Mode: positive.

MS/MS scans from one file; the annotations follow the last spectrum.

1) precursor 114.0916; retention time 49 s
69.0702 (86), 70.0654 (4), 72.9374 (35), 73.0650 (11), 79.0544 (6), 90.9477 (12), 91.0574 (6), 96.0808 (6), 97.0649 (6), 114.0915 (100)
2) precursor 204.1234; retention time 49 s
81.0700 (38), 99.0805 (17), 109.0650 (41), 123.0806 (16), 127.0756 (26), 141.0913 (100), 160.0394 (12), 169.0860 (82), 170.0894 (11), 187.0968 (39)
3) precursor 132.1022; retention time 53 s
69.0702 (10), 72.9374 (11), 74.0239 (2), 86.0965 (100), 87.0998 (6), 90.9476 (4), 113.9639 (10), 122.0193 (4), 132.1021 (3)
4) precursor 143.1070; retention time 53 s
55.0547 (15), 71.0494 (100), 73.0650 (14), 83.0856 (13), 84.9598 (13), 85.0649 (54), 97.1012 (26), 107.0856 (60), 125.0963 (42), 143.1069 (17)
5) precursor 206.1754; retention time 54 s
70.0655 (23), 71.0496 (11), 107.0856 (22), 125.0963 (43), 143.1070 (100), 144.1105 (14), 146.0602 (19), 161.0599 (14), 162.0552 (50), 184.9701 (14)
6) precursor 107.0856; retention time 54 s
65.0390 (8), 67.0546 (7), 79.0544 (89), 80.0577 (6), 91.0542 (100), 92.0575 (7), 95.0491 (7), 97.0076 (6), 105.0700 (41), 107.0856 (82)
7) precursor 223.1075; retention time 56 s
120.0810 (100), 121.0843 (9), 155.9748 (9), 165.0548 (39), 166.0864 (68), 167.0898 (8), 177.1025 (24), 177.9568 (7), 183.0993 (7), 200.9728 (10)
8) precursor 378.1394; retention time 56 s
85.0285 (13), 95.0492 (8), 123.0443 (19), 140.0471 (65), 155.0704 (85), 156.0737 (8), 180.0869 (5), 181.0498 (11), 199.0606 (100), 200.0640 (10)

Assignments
1 (114.0916): The ion is C6H12NO+.
Annotated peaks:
114.0915 C6H12NO+ (precursor)
97.0649 C6H9O+ (loss of NH3)
96.0808 C6H10N+ (loss of H2O)
79.0544 C6H7+ (loss of H2O + NH3)
73.0650 C4H9O+ (loss of C2H3N)
70.0654 C4H8N+ (loss of C2H4O)
69.0702 C5H9+ (loss of CH3NO)
2 (204.1234): The ion is C9H18NO4+. (p = 1.00).
Annotated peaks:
187.0968 C9H15O4+ (loss of NH3)
169.0860 C9H13O3+ (loss of H2O + NH3)
141.0913 C8H13O2+ (loss of CH5NO2)
127.0756 C7H11O2+ (loss of C2H7NO2)
123.0806 C8H11O+ (loss of CH7NO3)
109.0650 C7H9O+ (loss of C2H9NO3)
99.0805 C6H11O+ (loss of C3H7NO3)
81.0700 C6H9+ (loss of C3H9NO4)
3 (132.1022): The ion is C6H14NO2+. May be an in-source fragment.
Annotated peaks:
132.1021 C6H14NO2+ (precursor)
86.0965 C5H12N+ (loss of CH2O2)
69.0702 C5H9+ (loss of CH5NO2)
4 (143.1070): The ion is C8H15O2+. (p = 1.00).
Annotated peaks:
143.1069 C8H15O2+ (precursor)
125.0963 C8H13O+ (loss of H2O)
107.0856 C8H11+ (loss of 2 H2O)
97.1012 C7H13+ (loss of CH2O2)
85.0649 C5H9O+ (loss of C3H6O)
83.0856 C6H11+ (loss of C2H4O2)
73.0650 C4H9O+ (loss of C4H6O)
71.0494 C4H7O+ (loss of C4H8O)
55.0547 C4H7+ (loss of C4H8O2)
5 (206.1754): The ion is C10H24NO3+. (p = 0.96).
Annotated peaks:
143.1070 C8H15O2+ (loss of C2H9NO)
125.0963 C8H13O+ (loss of C2H11NO2)
107.0856 C8H11+ (loss of C2H13NO3)
71.0496 C4H7O+ (loss of C6H17NO2)
6 (107.0856): The ion is C8H11+. (p = 1.00).
Annotated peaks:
107.0856 C8H11+ (precursor)
91.0542 C7H7+ (loss of CH4)
79.0544 C6H7+ (loss of C2H4)
67.0546 C5H7+ (loss of C3H4)
65.0390 C5H5+ (loss of C3H6)
7 (223.1075): Glycyl-phenylalanine, NCC(=O)NC(Cc1ccccc1)C(=O)O or a close isomer (C11H14N2O3, [M+H]+). (p = 0.95).
Annotated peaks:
177.1025 C10H13N2O+ (loss of CH2O2)
166.0864 C9H12NO2+ (loss of C2H3NO)
165.0548 C9H9O3+ (loss of C2H6N2)
120.0810 C8H10N+ (loss of C3H5NO3)
Ranked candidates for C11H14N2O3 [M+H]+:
Glycyl-phenylalanine, NCC(=O)NC(Cc1ccccc1)C(=O)O 0.95
other 0.05
8 (378.1394): Glucosyringic acid, COc1cc(C(=O)O)cc(OC)c1OC1OC(CO)C(O)C(O)C1O or a close isomer (C15H20O10, [M+NH4]+). (p = 0.94).
Annotated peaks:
199.0606 C9H11O5+ (loss of C6H13NO5)
181.0498 C9H9O4+ (loss of C6H15NO6)
180.0869 C6H14NO5+ (loss of C9H10O5)
155.0704 C8H11O3+
140.0471 C7H8O3+•
123.0443 C7H7O2+
95.0492 C6H7O+
85.0285 C4H5O2+
Ranked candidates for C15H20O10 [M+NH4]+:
Glucosyringic acid, COc1cc(C(=O)O)cc(OC)c1OC1OC(CO)C(O)C(O)C1O 0.40
Benzoic acid + 1O, 2MeO, O-Hex, COc1cc(C(=O)OC2OC(CO)C(O)C(O)C2O)cc(OC)c1O 0.12
other 0.48
